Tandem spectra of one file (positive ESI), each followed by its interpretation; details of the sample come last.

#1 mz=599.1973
107.0499:100[C7H7O+] 235.0603:29[C12H11O5+] 259.0604:32[C14H11O5+] 301.0711:32[C16H13O6+] 329.1024:33[C18H17O6+] 341.1027:36[C19H17O6+] 353.1027:52 365.1030:37 383.1136:46 395.1133:72 407.1127:49 419.1136:49[C24H19O7+] 431.1277:40 461.1282:27[C19H25O13+]
Call: Composition C27H35O15+; not identified further. Class: Linear 1,3-diarylpropanoids. Estimated probability 0.99. Eluted at 227 s.

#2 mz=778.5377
86.0978:3 125.0001:2 146.9818:10 149.0011:2 184.0736:100[C5H15NO4P+] 185.0775:7 575.5034:5[C37H67O4+] 576.5057:2 595.4711:4 597.4842:11 598.4936:2 721.4811:8[C41H70O8P+ (C3H7N lost)] 722.4822:4 778.5361:5[precursor]
Call: [M+H]+ of PC 36:6, C44H76NO8P. Estimated probability 0.97. Eluted at 623 s.

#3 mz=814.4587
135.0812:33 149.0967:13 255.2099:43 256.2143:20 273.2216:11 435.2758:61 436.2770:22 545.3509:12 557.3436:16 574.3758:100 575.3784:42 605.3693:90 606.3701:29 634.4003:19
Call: Not annotated. Eluted at 229 s.

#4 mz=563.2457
271.0415:2 315.1924:13[C18H28NaO3+] 316.1956:3 366.1702:3 410.1512:3 459.2448:3 477.2461:19[C24H38NaO8+ (C3H2O3 lost)] 478.2525:4 501.2428:4 519.2576:56[C26H40NaO9+ (CO2 lost)] 520.2593:19 521.2664:3 545.2366:5[C27H38NaO10+ (H2O lost)] 563.2464:100[precursor]
Call: C27H40NaO11+; most likely C27H40O11 as [M+Na]+. No structure assigned. Estimated probability 0.96. Eluted at 292 s.

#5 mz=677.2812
166.0856:18[C7H10N4O+•] 204.0660:50[C11H10NO3+] 285.1247:22[C16H17N2O3+] 287.1023:16[C15H15N2O4+] 303.1364:28[C16H19N2O4+] 325.1181:39[C18H17N2O4+] 462.1677:29[C25H24N3O6+] 463.1739:15 474.1667:100[C26H24N3O6+] 475.1707:35 585.2335:26 627.2436:89[C34H35N4O8+ (CH6O2 lost)] 628.2477:51 629.2451:14
Call: C35H41N4O10+; most likely C35H40N4O10 as [M+H]+. No structure assigned. Class: Tetrapyrroles and derivatives. Estimated probability 0.98. Eluted at 268 s.
Chance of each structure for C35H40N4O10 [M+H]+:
- Ep-PxB-3, COC(=O)C1C(=O)c2c([nH]c(Cc3[nH]c(C=O)c(C)c3CCO)c2C)C1c1[nH]c(C=C2NC(=O)C(C(O)CO)=C2C)c(C)c1CCC(=O)O (in silico), p=0.11
- something else, p=0.89

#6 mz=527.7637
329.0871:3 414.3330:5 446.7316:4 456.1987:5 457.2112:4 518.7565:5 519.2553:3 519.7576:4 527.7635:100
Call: Unassigned. Eluted at 269 s.

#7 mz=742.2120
153.0190:27[C7H5O4+] 154.0212:5 162.0226:24[C5H8NO3S+] 179.0489:58 180.0527:14 233.0613:30 273.0772:22 291.0648:10 308.0915:100 309.0936:13 310.0871:10
Call: Composition C31H40N3O16S+; not identified further. Class: Carboxylic acids and derivatives. Estimated probability 0.94. Eluted at 200 s.

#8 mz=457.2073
107.0490:4[C7H7O+] 107.0864:14[C8H11+] 121.1003:8 131.0834:4 133.1019:100[C10H13+] 134.1055:11 135.0810:15[C9H11O+] 137.0967:84[C9H13O+] 138.0998:10 149.1338:20[C11H17+] 150.1376:4 173.1342:9[C13H17+] 191.1436:51[C13H19O+] 192.1463:7
Call: Composition C22H33O10+; not identified further. Class: Fatty Acyls. Estimated probability 0.98. Eluted at 258 s.

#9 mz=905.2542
115.0403:2 129.0559:4[C6H9O3+] 145.0522:2 147.0659:2 225.0712:2 303.0501:100[C15H11O7+] 304.0528:19 305.0558:3 465.1033:88[C21H21O12+] 466.1071:18 467.1089:4 597.1391:2 627.1562:11[C27H31O17+] 628.1555:2
Call: C38H49O25+; most likely C38H48O25 as [M+H]+. No structure assigned. Class: Flavonoids. Estimated probability 0.97. Eluted at 182 s.

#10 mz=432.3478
147.1164:7[C11H15+] 149.0976:6[C10H13O+] 161.1332:24[C12H17+] 163.1124:4[C11H15O+] 255.2114:18[C19H27+] 256.2184:4 273.0770:8 273.2223:47[C19H29O+] 274.2251:7 385.3096:9[C26H41O2+ (CH5NO lost)] 414.3378:100[C27H44NO2+ (H2O lost)] 415.3406:38 416.3368:7 432.3452:12[precursor]
Call: C27H46NO3+; most likely C27H45NO3 as [M+H]+. No structure assigned. Class: Steroids and steroid derivatives. Estimated probability 0.99. Eluted at 245 s.
Chance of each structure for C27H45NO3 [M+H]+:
- CC1CNC2(OC3CC4C5CCC6CC(O)CCC6(C)C5CCC4(C)C3C2C)C(O)C1, p=0.09
- CC1CNC2C(C)C3C(CC4C5CCC6CC(O)CCC6(C)C5CCC43C)OC2(O)C1, p=0.04
- CC1CNC2(CC1O)OC1CC3C4CCC5CC(O)CCC5(C)C4CCC3(C)C1C2C, p=0.04
- something else, p=0.83

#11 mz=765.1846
201.0062:2 203.0237:2 219.0175:2 303.0493:7 317.0827:3[C20H13O4+] 325.0322:4[C15H10NaO7+] 331.0997:5 347.0606:3 365.0753:3[C13H17O12+] 463.1437:53 464.1491:12 465.1475:3 649.1109:4 765.1851:100[precursor]
Call: quercetin 3-(2G-xylosylrutinoside), CC1OC(OCC2OC(Oc3c(-c4ccc(O)c(O)c4)oc4cc(O)cc(O)c4c3=O)C(OC3OCC(O)C(O)C3O)C(O)C2O)C(O)C(O)C1O or a close isomer (C32H38O20, [M+Na]+). Class: Flavonoids. Estimated probability 0.90. Eluted at 217 s.
Chance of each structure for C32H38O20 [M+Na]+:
- Helicianeoide B, CC1OC(Oc2c(-c3ccc(O)c(O)c3)oc3cc(O)cc(O)c3c2=O)C(OC2OC(COC3OCC(O)C(O)C3O)C(O)C(O)C2O)C(O)C1O, p=0.08
- quercetin 3-(2G-xylosylrutinoside), CC1OC(OCC2OC(Oc3c(-c4ccc(O)c(O)c4)oc4cc(O)cc(O)c4c3=O)C(OC3OCC(O)C(O)C3O)C(O)C2O)C(O)C(O)C1O, p=0.04
- CC1OC(OCC2OC(Oc3c(-c4ccc(O)c(O)c4)oc4cc(O)cc(O)c4c3=O)C(O)C(OC3OCC(O)(CO)C3O)C2O)C(O)C(O)C1O, p=0.04
- something else, p=0.84

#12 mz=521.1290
147.0451:13[C9H7O2+] 153.0190:66[C7H5O4+] 163.0388:5[C9H7O3+] 171.0289:8[C7H7O5+] 273.0764:100[C15H13O5+] 274.0792:35 329.0307:4[C16H9O8+]
Call: C24H25O13+; most likely C24H24O13 as [M+H]+. No structure assigned. Class: Flavonoids. Estimated probability 0.94. Eluted at 256 s.
Chance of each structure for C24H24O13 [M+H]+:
- O=C(O)CC(=O)OCC1OC(Oc2cc(O)c3c(c2)OC(c2ccc(O)cc2)CC3=O)C(O)C(O)C1O, p=0.48
- O=C(O)CC(=O)OCC1OC(Oc2ccc(C3CC(=O)c4c(O)cc(O)cc4O3)cc2)C(O)C(O)C1O (in silico), p=0.04
- something else, p=0.48

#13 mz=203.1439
91.0550:44[C7H7+] 93.0700:13[C7H9+] 95.0864:40[C7H11+] 105.0698:62[C8H9+ (C6H10O lost)] 117.0708:43[C9H9+ (C5H10O lost)] 119.0860:100[C9H11+ (C5H8O lost)] 121.0655:33[C8H9O+ (C6H10 lost)] 131.0847:19 132.0913:12 133.1020:45[C10H13+ (C4H6O lost)] 143.0838:14 145.1032:26 147.0807:24[C10H11O+ (C4H8 lost)] 175.1477:28[C13H19+ (CO lost)]
Call: Composition C14H19O+; not identified further. Estimated probability 0.99. Eluted at 147 s.

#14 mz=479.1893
227.0500:6 231.1366:21[C13H20NaO2+] 245.0649:9 271.0451:9 289.0530:22[C9H14NaO9+] 375.1812:7 393.1880:46[C19H30NaO7+ (C3H2O3 lost)] 394.1893:9 409.1584:6 417.1885:9[C21H30NaO7+ (CH2O3 lost)] 435.1998:95[C21H32NaO8+ (CO2 lost)] 436.2031:24 437.2042:6 479.1898:100[precursor]
Call: C22H32NaO10+; most likely C22H32O10 as [M+Na]+. No structure assigned. Estimated probability 0.96. Eluted at 258 s.
Chance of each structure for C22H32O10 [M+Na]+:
- CC1=CC(=O)CC(C)(C)C1C=CC(C)OC1OC(COC(=O)CC(=O)O)C(O)C(O)C1O (in silico), p=0.19
- something else, p=0.81

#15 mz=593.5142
81.0703:7[C6H9+] 95.0869:6[C7H11+] 109.1027:9[C8H13+] 184.8874:11 245.2264:7[C18H29+] 263.2403:15 310.3103:7 313.2748:100[C19H37O3+] 314.2769:19 337.2750:78[C21H37O3+] 338.2709:12 575.5071:16[C37H67O4+ (H2O lost)] 576.5143:12[C37H68O4+•] 590.7282:10
Call: C37H69O5+; most likely C37H68O5 as [M+H]+. No structure assigned. Class: Glycerolipids. Estimated probability 0.96. Eluted at 635 s.

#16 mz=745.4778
148.9980:100[C2H7NaO4P+] 263.2345:11[C16H32NaO+] 301.2154:7 465.2376:19[C23H39NaO6P+] 467.2559:9 485.2720:7 597.4860:39 598.4956:19 599.5018:7 619.4714:70 620.4764:28 621.4808:19 743.4565:28 745.4797:97[precursor]
Call: C41H71NaO8P+; most likely C41H71O8P as [M+Na]+. No structure assigned. Class: Glycerophospholipids. Estimated probability 0.94. Eluted at 649 s.
Chance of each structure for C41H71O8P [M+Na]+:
- CCC=CCC=CCC=CCCCCCCCC(=O)OC(COC(=O)CCCCCCCC=CCC=CCCCCC)COP(=O)(O)OCC, p=0.30
- something else, p=0.70

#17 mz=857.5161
283.0204:100[C6H13NaO9P+] 284.0267:9 575.5105:23 576.5065:9 855.5205:5 857.5165:22[precursor]
Call: C43H79NaO13P+; most likely C43H79O13P as [M+Na]+. No structure assigned. Class: Glycerophospholipids. Estimated probability 0.98. Eluted at 618 s.

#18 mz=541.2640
121.1028:23 137.0981:24 149.0986:13 149.1327:19[C11H17+] 153.0921:33[C9H13O2+] 167.1064:15[C10H15O2+] 173.1344:24 191.1429:25[C13H19O+] 201.1280:14[C14H17O+] 257.1915:19[C18H25O+] 275.2014:100[C18H27O2+] 276.2054:28 293.2109:93[C18H29O3+] 294.2126:27
Call: Composition C27H41O11+; not identified further. Estimated probability 0.98. Eluted at 292 s.

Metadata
Source given for the study: food metagenome
Instrument: maXis
This injection: extract: ethanol; method: C18 reversed-phase UHPLC, maXis Impact, positive mode; material: tomato
Project: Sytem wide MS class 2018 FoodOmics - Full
